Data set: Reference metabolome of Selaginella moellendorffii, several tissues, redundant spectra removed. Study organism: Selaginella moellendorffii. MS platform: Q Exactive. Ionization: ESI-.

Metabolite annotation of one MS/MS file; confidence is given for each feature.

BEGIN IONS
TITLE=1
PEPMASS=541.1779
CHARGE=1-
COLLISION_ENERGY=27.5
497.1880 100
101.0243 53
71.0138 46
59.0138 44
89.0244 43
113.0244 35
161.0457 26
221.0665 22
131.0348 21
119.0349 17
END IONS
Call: The ion is C21H33O16-.
Peaks: 497.1880 C20H33O14- (CO2 lost) | 221.0665 C8H13O7- | 161.0457 C6H9O5- | 131.0348 C5H7O4- | 119.0349 C4H7O4- | 113.0244 C5H5O3- | 101.0243 C4H5O3- | 89.0244 C3H5O3- | 71.0138 C3H3O2- | 59.0138 C2H3O2-

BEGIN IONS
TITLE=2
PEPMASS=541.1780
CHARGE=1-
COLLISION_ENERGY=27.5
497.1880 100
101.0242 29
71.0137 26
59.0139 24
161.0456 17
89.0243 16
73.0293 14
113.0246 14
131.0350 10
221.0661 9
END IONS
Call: The ion is C21H33O16-.
Peaks: 497.1880 C20H33O14- (CO2 lost) | 161.0456 C6H9O5- | 131.0350 C5H7O4- | 113.0246 C5H5O3- | 101.0242 C4H5O3- | 89.0243 C3H5O3- | 73.0293 C3H5O2- | 71.0137 C3H3O2- | 59.0139 C2H3O2-

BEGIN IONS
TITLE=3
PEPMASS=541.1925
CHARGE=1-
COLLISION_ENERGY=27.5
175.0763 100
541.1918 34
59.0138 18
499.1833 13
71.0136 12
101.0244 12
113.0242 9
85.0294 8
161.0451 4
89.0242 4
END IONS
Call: Likely formula C25H34O13 ([M-H]-, ion C25H33O13-).
Peaks: 541.1918 C25H33O13- precursor | 499.1833 C23H31O12- (C2H2O lost) | 175.0763 C11H11O2- | 161.0451 C6H9O5- | 113.0242 C5H5O3- | 101.0244 C4H5O3- | 89.0242 C3H5O3- | 85.0294 C4H5O2- | 71.0136 C3H3O2- | 59.0138 C2H3O2-
